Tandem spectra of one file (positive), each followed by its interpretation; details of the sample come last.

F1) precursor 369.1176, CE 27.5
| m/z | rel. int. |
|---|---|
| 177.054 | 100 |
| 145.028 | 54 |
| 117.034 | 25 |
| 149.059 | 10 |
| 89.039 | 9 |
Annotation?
Marker ions: 177.054 feruloyl acylium. Putatively 4-Feruloylquinic acid (C17H20O9, [M+H]+): COc1cc(C=CC(=O)OC2C(O)CC(O)(C(=O)O)CC2O)ccc1O The spectrum does not separate it from 3-O-Feruloylquinic acid (COc1cc(C=CC(=O)OC2CC(O)(C(=O)O)CC(O)C2O)ccc1O). Belongs to Organooxygen compounds.

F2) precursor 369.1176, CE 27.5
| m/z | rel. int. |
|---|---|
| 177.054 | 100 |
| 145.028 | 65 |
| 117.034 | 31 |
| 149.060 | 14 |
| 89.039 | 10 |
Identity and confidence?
Assigned ions: 177.054 C10H9O3+, 145.028 C9H5O2+. Level 2: 4-Feruloylquinic acid | C17H20O9 | [M+H]+ | COc1cc(C=CC(=O)OC2C(O)CC(O)(C(=O)O)CC2O)ccc1O Could also be 3-O-Feruloylquinic acid (COc1cc(C=CC(=O)OC2CC(O)(C(=O)O)CC(O)C2O)ccc1O). Belongs to Organic oxygen compounds > Organooxygen compounds.

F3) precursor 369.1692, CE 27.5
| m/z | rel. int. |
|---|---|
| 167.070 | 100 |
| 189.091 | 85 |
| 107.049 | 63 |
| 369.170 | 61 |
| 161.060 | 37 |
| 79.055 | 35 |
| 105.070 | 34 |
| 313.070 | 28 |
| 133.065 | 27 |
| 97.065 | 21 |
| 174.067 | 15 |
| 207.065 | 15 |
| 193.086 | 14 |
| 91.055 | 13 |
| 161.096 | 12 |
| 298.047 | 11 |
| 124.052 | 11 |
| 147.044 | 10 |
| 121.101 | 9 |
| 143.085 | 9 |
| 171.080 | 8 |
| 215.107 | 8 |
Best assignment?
Main product ions: 189.091 C12H13O2+, 167.070 C9H11O3+, 107.049 C7H7O+. The ion is C22H25O5+. Class: Isoflavonoids.

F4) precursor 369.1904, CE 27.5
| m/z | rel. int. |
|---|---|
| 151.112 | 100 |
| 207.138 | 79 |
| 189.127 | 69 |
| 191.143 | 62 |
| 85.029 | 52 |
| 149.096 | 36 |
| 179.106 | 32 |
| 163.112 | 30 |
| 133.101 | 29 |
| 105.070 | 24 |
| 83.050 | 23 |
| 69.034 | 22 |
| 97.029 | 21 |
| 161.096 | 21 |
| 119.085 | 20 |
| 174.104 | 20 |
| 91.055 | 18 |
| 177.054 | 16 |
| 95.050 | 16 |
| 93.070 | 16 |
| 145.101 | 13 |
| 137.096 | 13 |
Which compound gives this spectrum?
Fragment formulas: 207.138 C13H19O2+, 191.143 C13H19O+, 189.127 C13H17O+, 151.112 C10H15O+, 149.096 C10H13O+, 85.029 C4H5O2+. The ion is C19H29O7+.

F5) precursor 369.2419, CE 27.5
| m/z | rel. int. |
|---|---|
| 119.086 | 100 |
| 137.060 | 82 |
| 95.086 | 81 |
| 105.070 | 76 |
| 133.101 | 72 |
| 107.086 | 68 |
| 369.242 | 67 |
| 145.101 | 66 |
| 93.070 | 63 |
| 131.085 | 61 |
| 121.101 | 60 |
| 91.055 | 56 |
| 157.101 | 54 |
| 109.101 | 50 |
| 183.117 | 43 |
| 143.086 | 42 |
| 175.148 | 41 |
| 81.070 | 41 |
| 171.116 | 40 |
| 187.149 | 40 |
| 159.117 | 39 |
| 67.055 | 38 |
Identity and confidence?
Fragments: 137.060 C8H9O2+, 133.101 C10H13+, 119.086 C9H11+, 107.086 C8H11+, 105.070 C8H9+, 95.086 C7H11+. The ion is C24H33O3+.

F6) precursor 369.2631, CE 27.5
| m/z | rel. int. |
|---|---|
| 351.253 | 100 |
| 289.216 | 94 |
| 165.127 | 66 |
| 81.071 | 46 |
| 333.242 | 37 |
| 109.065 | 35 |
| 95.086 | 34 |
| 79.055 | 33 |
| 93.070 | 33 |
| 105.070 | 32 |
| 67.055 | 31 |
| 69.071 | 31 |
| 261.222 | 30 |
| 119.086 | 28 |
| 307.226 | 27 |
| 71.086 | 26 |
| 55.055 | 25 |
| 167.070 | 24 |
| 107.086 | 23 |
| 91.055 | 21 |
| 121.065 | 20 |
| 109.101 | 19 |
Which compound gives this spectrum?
Level 3: related to the [M+H]+ ion of Protolichesterinic acid, C=C1C(=O)OC(CCCCCCCCCCCCC)C1C(=O)O, with +C2H4O (+44.0262 Da). Formula C21H36O5, [M+H]+. The link is tentative.

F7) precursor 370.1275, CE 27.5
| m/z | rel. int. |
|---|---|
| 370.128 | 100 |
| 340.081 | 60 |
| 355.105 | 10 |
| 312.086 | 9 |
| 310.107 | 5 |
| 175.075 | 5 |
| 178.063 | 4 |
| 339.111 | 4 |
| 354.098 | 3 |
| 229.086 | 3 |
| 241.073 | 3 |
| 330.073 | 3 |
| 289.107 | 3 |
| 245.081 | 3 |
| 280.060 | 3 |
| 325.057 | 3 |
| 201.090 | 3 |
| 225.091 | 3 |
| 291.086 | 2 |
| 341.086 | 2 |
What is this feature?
Fragment formulas: 340.081 C18H14NO6+, 312.086 C17H14NO5+. Ion C20H20NO6+, likely [M+H]+ of C20H19NO6; structure open.

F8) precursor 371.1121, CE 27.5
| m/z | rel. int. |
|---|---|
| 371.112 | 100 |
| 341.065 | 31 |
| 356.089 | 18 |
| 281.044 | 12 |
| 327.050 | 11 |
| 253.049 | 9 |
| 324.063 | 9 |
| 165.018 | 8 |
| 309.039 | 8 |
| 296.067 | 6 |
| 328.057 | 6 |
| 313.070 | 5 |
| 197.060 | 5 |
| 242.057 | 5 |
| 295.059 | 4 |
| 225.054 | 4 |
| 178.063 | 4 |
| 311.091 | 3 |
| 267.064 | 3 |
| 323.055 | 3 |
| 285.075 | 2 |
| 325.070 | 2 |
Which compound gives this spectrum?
Ion C20H19O7+, likely [M+H]+ of C20H18O7; structure open.

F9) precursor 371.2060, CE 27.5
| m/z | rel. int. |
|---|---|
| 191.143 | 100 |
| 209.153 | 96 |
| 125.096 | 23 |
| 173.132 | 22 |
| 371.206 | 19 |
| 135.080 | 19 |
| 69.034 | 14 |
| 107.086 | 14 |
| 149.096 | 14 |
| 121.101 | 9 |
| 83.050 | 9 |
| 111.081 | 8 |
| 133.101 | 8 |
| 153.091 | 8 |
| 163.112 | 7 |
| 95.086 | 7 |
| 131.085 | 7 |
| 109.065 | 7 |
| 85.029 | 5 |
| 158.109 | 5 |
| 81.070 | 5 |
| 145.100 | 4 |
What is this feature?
Main product ions: 209.153 C13H21O2+, 191.143 C13H19O+. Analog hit: icariside B5 | CC1=CC(=O)CC(C)(C)C1(O)CCC(C)OC1OC(CO)C(O)C(O)C1O | [M+H]+ | delta -18.0106 | -H2O. That gives C19H31O7+. Probably water lost: an anhydro form, or an in-source dehydration ion of the same compound; the site is not known. The formula is firmer than the structure.

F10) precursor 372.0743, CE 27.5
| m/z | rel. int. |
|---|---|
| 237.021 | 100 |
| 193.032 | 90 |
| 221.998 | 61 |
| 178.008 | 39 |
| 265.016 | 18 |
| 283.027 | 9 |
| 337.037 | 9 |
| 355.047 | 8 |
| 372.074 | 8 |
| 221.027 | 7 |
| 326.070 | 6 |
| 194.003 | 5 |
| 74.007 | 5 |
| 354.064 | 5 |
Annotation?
Fragment formulas: 283.027 C12H11O6S+, 265.016 C12H9O5S+, 237.021 C11H9O4S+, 193.032 C10H9O2S+. Best formula C15H17NO8S as [M+H]+; not identified further.

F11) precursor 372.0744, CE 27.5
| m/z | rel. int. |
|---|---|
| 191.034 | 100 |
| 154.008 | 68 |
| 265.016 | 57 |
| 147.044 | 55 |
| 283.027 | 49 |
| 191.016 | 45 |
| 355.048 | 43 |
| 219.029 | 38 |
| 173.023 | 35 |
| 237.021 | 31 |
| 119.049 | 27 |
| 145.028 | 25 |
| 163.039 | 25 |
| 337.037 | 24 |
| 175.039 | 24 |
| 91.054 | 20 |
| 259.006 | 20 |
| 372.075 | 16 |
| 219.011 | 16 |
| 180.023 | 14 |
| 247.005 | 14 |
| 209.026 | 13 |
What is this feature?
Fragments: 283.027 C12H11O6S+, 265.016 C12H9O5S+, 191.034 C10H7O4+, 147.044 C9H7O2+. The ion is C15H18NO8S+.

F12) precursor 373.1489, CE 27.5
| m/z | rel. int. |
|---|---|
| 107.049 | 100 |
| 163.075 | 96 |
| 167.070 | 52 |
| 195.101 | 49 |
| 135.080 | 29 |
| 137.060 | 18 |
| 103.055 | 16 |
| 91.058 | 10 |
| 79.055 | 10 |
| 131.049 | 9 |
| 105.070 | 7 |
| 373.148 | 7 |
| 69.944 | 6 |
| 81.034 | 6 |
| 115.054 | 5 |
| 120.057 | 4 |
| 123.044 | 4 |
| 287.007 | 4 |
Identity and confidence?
Main product ions: 163.075 C10H11O2+, 107.049 C7H7O+. Ion C17H25O9+, likely [M+H]+ of C17H24O9; structure open.
